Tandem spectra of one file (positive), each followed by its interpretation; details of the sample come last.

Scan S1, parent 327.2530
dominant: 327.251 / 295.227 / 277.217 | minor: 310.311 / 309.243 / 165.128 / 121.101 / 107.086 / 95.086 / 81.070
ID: Unassigned. RT = 639 s

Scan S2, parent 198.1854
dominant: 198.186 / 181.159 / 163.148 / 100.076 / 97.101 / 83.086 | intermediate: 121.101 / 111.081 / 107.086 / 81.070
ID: The ion is C12H24NO+. RT = 689 s.
Peaks: 81.070 C6H9+ | 83.086 C6H11+ | 97.101 C7H13+ | 100.076 C5H10NO+ | 107.086 C8H11+ | 111.081 C7H11O+ | 121.101 C9H13+ | 163.148 C12H19+ | 181.159 C12H21O+ | 198.186 precursor

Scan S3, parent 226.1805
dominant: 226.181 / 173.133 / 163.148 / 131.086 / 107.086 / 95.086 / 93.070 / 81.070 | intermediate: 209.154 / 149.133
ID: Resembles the [M+H-H2O]+ spectrum of Brassylic acid (O=C(O)CCCCCCCCCCCC(=O)O, m/z 227.1642); the precursor differs by +HN -O. Ion formula C13H24NO2+. Probably O replaced by NH (such as acid to amide); the site is not known. The scaffold is a hypothesis. RT = 688 s.
Peaks: 81.070 C6H9+ | 93.070 C7H9+ | 95.086 C7H11+ | 107.086 C8H11+ | 131.086 C10H11+ | 149.133 C11H17+ | 163.148 C12H19+ | 173.133 C13H17+ | 209.154 C13H21O2+ | 226.181 precursor

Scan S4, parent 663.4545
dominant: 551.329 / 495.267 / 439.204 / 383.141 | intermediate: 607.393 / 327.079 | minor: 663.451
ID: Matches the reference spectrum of Tris(2,4-di-tert-butylphenyl)phosphate. Formula C42H63O4P, ion [M+H]+, structure P(=O)(Oc1ccc(C(C)(C)C)cc1C(C)(C)C)(Oc1ccc(C(C)(C)C)cc1C(C)(C)C)Oc1ccc(C(C)(C)C)cc1C(C)(C)C. Belongs to Organic acids and derivatives / Organic phosphoric acids and derivatives. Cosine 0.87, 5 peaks. RT = 695 s.
Peaks: 383.141 C22H24O4P+ | 439.204 C26H32O4P+ | 495.267 C30H40O4P+ | 551.329 C34H48O4P+ | 607.393 C38H56O4P+ | 663.451 precursor

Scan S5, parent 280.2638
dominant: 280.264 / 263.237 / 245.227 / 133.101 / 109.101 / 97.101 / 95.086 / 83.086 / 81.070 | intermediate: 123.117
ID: The ion is C18H34NO+. Class: Fatty Acyls. RT = 652 s.
Peaks: 81.070 C6H9+ | 83.086 C6H11+ | 95.086 C7H11+ | 97.101 C7H13+ | 109.101 C8H13+ | 123.117 C9H15+ | 133.101 C10H13+ | 245.227 C18H29+ | 263.237 C18H31O+ | 280.264 precursor

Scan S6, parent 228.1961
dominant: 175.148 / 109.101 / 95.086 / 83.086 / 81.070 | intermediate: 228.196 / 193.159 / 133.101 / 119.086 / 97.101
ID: The ion is C13H26NO2+. Class: Fatty Acyls. RT = 678 s.
Peaks: 81.070 C6H9+ | 83.086 C6H11+ | 95.086 C7H11+ | 97.101 C7H13+ | 109.101 C8H13+ | 119.086 C9H11+ | 133.101 C10H13+ | 175.148 C13H19+ | 193.159 C13H21O+ | 228.196 precursor

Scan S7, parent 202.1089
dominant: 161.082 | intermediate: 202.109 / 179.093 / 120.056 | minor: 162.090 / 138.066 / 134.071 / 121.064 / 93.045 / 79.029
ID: The ion is C10H12N5+. RT = 693 s.
Peaks: 79.029 C4H3N2+ | 93.045 C5H5N2+ | 120.056 C6H6N3+ | 134.071 C7H8N3+ | 161.082 C8H9N4+ | 202.109 precursor

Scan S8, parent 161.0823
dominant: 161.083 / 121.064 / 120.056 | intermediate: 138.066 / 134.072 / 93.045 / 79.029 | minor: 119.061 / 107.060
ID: The ion is C8H9N4+. RT = 689 s.
Peaks: 79.029 C4H3N2+ | 93.045 C5H5N2+ | 120.056 C6H6N3+ | 121.064 C6H7N3+• | 134.072 C7H8N3+ | 161.083 precursor

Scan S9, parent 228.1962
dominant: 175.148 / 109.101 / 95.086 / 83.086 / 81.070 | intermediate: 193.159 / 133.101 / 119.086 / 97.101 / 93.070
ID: The ion is C13H26NO2+. Class: Fatty Acyls. RT = 687 s.
Peaks: 81.070 C6H9+ | 83.086 C6H11+ | 93.070 C7H9+ | 95.086 C7H11+ | 97.101 C7H13+ | 109.101 C8H13+ | 119.086 C9H11+ | 133.101 C10H13+ | 175.148 C13H19+ | 193.159 C13H21O+

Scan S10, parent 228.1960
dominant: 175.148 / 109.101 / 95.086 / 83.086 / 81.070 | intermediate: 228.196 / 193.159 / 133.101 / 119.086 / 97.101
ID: The ion is C13H26NO2+. Class: Fatty Acyls. RT = 664 s.
Peaks: 81.070 C6H9+ | 83.086 C6H11+ | 95.086 C7H11+ | 97.101 C7H13+ | 109.101 C8H13+ | 119.086 C9H11+ | 133.101 C10H13+ | 175.148 C13H19+ | 193.159 C13H21O+ | 228.196 precursor

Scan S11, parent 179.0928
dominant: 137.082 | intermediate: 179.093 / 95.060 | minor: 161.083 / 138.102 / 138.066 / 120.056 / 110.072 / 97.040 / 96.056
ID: The ion is C8H11N4O+. RT = 703 s.
Peaks: 95.060 C5H7N2+ | 96.056 C4H6N3+ | 110.072 C5H8N3+ | 120.056 C6H6N3+ | 137.082 C6H9N4+ | 138.066 C6H8N3O+ | 161.083 C8H9N4+ | 179.093 precursor

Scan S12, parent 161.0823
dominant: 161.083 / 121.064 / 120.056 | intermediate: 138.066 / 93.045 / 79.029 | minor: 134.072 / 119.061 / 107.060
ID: The ion is C8H9N4+. RT = 678 s.
Peaks: 79.029 C4H3N2+ | 93.045 C5H5N2+ | 120.056 C6H6N3+ | 121.064 C6H7N3+• | 134.072 C7H8N3+ | 161.083 precursor

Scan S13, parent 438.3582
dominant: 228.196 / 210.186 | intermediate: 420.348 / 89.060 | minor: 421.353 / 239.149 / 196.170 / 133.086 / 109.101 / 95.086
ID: Best ion formula, uncertain: C26H48NO4+. RT = 653 s.
Peaks: 95.086 C7H11+ | 109.101 C8H13+ | 196.170 C12H22NO+ | 210.186 C13H24NO+ | 228.196 C13H26NO2+ | 420.348 C26H46NO3+

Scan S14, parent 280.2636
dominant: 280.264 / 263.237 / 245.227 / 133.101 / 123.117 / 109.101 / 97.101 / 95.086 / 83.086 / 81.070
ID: The ion is C18H34NO+. RT = 638 s.
Peaks: 81.070 C6H9+ | 83.086 C6H11+ | 95.086 C7H11+ | 97.101 C7H13+ | 109.101 C8H13+ | 123.117 C9H15+ | 133.101 C10H13+ | 245.227 C18H29+ | 263.237 C18H31O+ | 280.264 precursor

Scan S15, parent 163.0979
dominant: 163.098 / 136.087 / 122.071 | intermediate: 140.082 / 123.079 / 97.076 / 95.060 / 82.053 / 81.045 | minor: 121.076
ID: The ion is C8H11N4+. RT = 676 s.
Peaks: 81.045 C4H5N2+ | 95.060 C5H7N2+ | 97.076 C5H9N2+ | 122.071 C6H8N3+ | 123.079 C6H9N3+• | 136.087 C7H10N3+ | 163.098 precursor

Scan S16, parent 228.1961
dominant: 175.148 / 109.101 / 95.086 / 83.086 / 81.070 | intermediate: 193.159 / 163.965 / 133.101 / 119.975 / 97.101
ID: The ion is C13H26NO2+. Class: Fatty Acyls. RT = 698 s.
Peaks: 81.070 C6H9+ | 83.086 C6H11+ | 95.086 C7H11+ | 97.101 C7H13+ | 109.101 C8H13+ | 133.101 C10H13+ | 175.148 C13H19+ | 193.159 C13H21O+

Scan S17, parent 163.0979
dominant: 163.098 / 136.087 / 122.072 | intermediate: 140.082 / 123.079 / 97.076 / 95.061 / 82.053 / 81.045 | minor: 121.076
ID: The ion is C8H11N4+. RT = 682 s.
Peaks: 81.045 C4H5N2+ | 95.061 C5H7N2+ | 97.076 C5H9N2+ | 122.072 C6H8N3+ | 123.079 C6H9N3+• | 136.087 C7H10N3+ | 163.098 precursor

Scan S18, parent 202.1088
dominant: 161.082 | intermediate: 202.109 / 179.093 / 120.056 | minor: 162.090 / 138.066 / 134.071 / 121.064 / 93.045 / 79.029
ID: The ion is C10H12N5+. RT = 686 s.
Peaks: 79.029 C4H3N2+ | 93.045 C5H5N2+ | 120.056 C6H6N3+ | 134.071 C7H8N3+ | 161.082 C8H9N4+ | 202.109 precursor

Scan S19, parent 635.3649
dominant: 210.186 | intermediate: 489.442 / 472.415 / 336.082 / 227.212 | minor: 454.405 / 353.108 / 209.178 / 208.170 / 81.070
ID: No annotation. RT = 676 s

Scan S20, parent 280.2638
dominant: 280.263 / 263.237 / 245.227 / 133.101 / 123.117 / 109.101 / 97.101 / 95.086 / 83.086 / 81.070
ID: The ion is C18H34NO+. Class: Fatty Acyls. RT = 658 s.
Peaks: 81.070 C6H9+ | 83.086 C6H11+ | 95.086 C7H11+ | 97.101 C7H13+ | 109.101 C8H13+ | 123.117 C9H15+ | 133.101 C10H13+ | 245.227 C18H29+ | 263.237 C18H31O+ | 280.263 precursor

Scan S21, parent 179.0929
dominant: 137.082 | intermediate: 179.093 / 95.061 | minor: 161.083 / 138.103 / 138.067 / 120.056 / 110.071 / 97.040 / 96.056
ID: The ion is C8H11N4O+. RT = 685 s.
Peaks: 95.061 C5H7N2+ | 96.056 C4H6N3+ | 97.040 C4H5N2O+ | 110.071 C5H8N3+ | 120.056 C6H6N3+ | 137.082 C6H9N4+ | 138.067 C6H8N3O+ | 161.083 C8H9N4+ | 179.093 precursor

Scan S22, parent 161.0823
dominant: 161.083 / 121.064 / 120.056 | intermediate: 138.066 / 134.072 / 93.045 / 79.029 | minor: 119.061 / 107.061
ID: The ion is C8H9N4+. RT = 700 s.
Peaks: 79.029 C4H3N2+ | 93.045 C5H5N2+ | 120.056 C6H6N3+ | 121.064 C6H7N3+• | 134.072 C7H8N3+ | 161.083 precursor

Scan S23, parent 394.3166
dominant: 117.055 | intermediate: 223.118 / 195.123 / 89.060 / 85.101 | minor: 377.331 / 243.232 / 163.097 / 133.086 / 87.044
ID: Likely formula C20H40O6 ([M+NH4]+, ion C20H44NO6+). Class: Carboxylic acids and derivatives. RT = 662 s.
Candidates for C20H40O6 [M+NH4]+, with the chance of each: CCCCCCCCCCCOCCOCCOCCOCC(=O)OC (in silico): 12% | other: 88%
Peaks: 85.101 C6H13+ | 87.044 C4H7O2+ | 89.060 C4H9O2+ | 117.055 C5H9O3+ | 133.086 C6H13O3+ | 163.097 C7H15O4+ | 195.123 C8H19O5+ | 223.118 C9H19O6+

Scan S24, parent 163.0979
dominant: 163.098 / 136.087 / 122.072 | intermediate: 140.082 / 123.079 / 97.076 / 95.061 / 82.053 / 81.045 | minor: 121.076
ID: The ion is C8H11N4+. RT = 694 s.
Peaks: 81.045 C4H5N2+ | 95.061 C5H7N2+ | 97.076 C5H9N2+ | 122.072 C6H8N3+ | 123.079 C6H9N3+• | 136.087 C7H10N3+ | 163.098 precursor

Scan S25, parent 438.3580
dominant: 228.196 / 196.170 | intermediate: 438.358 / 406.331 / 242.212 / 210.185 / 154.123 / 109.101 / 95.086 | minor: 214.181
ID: Best ion formula, uncertain: C26H48NO4+. RT = 674 s.
Peaks: 95.086 C7H11+ | 109.101 C8H13+ | 154.123 C9H16NO+ | 196.170 C12H22NO+ | 210.185 C13H24NO+ | 214.181 C12H24NO2+ | 228.196 C13H26NO2+ | 242.212 C14H28NO2+ | 406.331 C25H44NO3+ | 438.358 precursor

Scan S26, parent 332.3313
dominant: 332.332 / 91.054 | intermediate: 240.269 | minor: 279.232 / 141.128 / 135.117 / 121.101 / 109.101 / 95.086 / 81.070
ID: [M]+ of C23H42N: Benzyl-dimethyl-tetradecylammonium, CCCCCCCCCCCCCC[N+](C)(C)Cc1ccccc1, or an isomer much like it. Class: Benzene and substituted derivatives. RT = 639 s.
Candidates for C23H42N [M]+, with the chance of each: Benzyl-dimethyl-tetradecylammonium, CCCCCCCCCCCCCC[N+](C)(C)Cc1ccccc1: 95% | other: 5%
Peaks: 81.070 C6H9+ | 91.054 C7H7+ | 95.086 C7H11+ | 109.101 C8H13+ | 121.101 C9H13+ | 240.269 C16H34N+ | 332.332 precursor

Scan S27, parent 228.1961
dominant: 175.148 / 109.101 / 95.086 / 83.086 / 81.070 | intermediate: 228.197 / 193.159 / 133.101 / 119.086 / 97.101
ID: The ion is C13H26NO2+. Class: Fatty Acyls. RT = 672 s.
Peaks: 81.070 C6H9+ | 83.086 C6H11+ | 95.086 C7H11+ | 97.101 C7H13+ | 109.101 C8H13+ | 119.086 C9H11+ | 133.101 C10H13+ | 175.148 C13H19+ | 193.159 C13H21O+ | 228.197 precursor

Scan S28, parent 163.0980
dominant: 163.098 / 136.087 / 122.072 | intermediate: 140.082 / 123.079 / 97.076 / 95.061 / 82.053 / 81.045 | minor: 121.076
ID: The ion is C8H11N4+. RT = 700 s.
Peaks: 81.045 C4H5N2+ | 95.061 C5H7N2+ | 97.076 C5H9N2+ | 122.072 C6H8N3+ | 123.079 C6H9N3+• | 136.087 C7H10N3+ | 163.098 precursor

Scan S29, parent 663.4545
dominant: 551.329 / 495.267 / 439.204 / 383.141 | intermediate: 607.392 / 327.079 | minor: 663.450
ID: Level 2: Tris(2,4-di-tert-butylphenyl)phosphate | C42H63O4P | [M+H]+ | CC(C)(C)c1ccc(OP(=O)(Oc2ccc(C(C)(C)C)cc2C(C)(C)C)Oc2ccc(C(C)(C)C)cc2C(C)(C)C)c(C(C)(C)C)c1. (Organic acids and derivatives > Organic phosphoric acids and derivatives). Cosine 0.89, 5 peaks. RT = 701 s.
Peaks: 383.141 C22H24O4P+ | 439.204 C26H32O4P+ | 495.267 C30H40O4P+ | 551.329 C34H48O4P+ | 607.392 C38H56O4P+ | 663.450 precursor

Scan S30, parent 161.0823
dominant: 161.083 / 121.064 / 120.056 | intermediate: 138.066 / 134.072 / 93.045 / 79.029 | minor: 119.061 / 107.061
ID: The ion is C8H9N4+. RT = 684 s.
Peaks: 79.029 C4H3N2+ | 93.045 C5H5N2+ | 120.056 C6H6N3+ | 121.064 C6H7N3+• | 134.072 C7H8N3+ | 161.083 precursor

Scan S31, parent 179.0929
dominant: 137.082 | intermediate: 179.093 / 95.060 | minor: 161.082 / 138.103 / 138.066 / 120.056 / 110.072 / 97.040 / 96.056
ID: The ion is C8H11N4O+. RT = 672 s.
Peaks: 95.060 C5H7N2+ | 96.056 C4H6N3+ | 97.040 C4H5N2O+ | 110.072 C5H8N3+ | 120.056 C6H6N3+ | 137.082 C6H9N4+ | 138.066 C6H8N3O+ | 179.093 precursor

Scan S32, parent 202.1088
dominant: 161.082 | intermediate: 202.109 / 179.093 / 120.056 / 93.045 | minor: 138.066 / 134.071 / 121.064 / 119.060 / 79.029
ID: The ion is C10H12N5+. RT = 677 s.
Peaks: 79.029 C4H3N2+ | 93.045 C5H5N2+ | 120.056 C6H6N3+ | 134.071 C7H8N3+ | 161.082 C8H9N4+ | 202.109 precursor

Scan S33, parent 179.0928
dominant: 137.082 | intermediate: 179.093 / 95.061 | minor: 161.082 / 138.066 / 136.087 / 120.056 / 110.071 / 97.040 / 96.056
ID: The ion is C8H11N4O+. RT = 678 s.
Peaks: 95.061 C5H7N2+ | 96.056 C4H6N3+ | 97.040 C4H5N2O+ | 110.071 C5H8N3+ | 120.056 C6H6N3+ | 137.082 C6H9N4+ | 138.066 C6H8N3O+ | 161.082 C8H9N4+ | 179.093 precursor

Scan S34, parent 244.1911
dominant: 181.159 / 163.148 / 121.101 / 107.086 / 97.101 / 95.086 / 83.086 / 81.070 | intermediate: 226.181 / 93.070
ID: The ion is C13H26NO3+. RT = 688 s.
Peaks: 81.070 C6H9+ | 83.086 C6H11+ | 93.070 C7H9+ | 95.086 C7H11+ | 97.101 C7H13+ | 107.086 C8H11+ | 121.101 C9H13+ | 163.148 C12H19+ | 181.159 C12H21O+ | 226.181 C13H24NO2+

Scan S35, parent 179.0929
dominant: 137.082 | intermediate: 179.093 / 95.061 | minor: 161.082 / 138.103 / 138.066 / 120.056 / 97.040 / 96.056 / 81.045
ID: The ion is C8H11N4O+. RT = 691 s.
Peaks: 81.045 C4H5N2+ | 95.061 C5H7N2+ | 96.056 C4H6N3+ | 97.040 C4H5N2O+ | 120.056 C6H6N3+ | 137.082 C6H9N4+ | 138.066 C6H8N3O+ | 161.082 C8H9N4+ | 179.093 precursor

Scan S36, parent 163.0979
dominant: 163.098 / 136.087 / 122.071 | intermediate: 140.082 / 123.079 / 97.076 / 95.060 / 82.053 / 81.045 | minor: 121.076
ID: The ion is C8H11N4+. RT = 667 s.
Peaks: 81.045 C4H5N2+ | 95.060 C5H7N2+ | 97.076 C5H9N2+ | 122.071 C6H8N3+ | 123.079 C6H9N3+• | 136.087 C7H10N3+ | 163.098 precursor

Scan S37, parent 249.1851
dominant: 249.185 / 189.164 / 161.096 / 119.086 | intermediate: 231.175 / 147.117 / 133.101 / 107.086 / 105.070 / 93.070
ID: The ion is C16H25O2+. RT = 646 s.
Peaks: 93.070 C7H9+ | 105.070 C8H9+ | 107.086 C8H11+ | 119.086 C9H11+ | 133.101 C10H13+ | 147.117 C11H15+ | 161.096 C11H13O+ | 189.164 C14H21+ | 231.175 C16H23O+ | 249.185 precursor

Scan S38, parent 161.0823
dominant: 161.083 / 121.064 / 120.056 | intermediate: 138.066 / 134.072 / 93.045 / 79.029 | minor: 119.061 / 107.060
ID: The ion is C8H9N4+. RT = 672 s.
Peaks: 79.029 C4H3N2+ | 93.045 C5H5N2+ | 120.056 C6H6N3+ | 121.064 C6H7N3+• | 134.072 C7H8N3+ | 161.083 precursor

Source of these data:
Source given for the study: environmental samples
MS platform: Q Exactive
This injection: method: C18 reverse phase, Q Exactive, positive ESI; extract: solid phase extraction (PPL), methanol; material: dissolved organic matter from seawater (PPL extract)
Dataset: Lab ETNP 2017 and 2018
Repository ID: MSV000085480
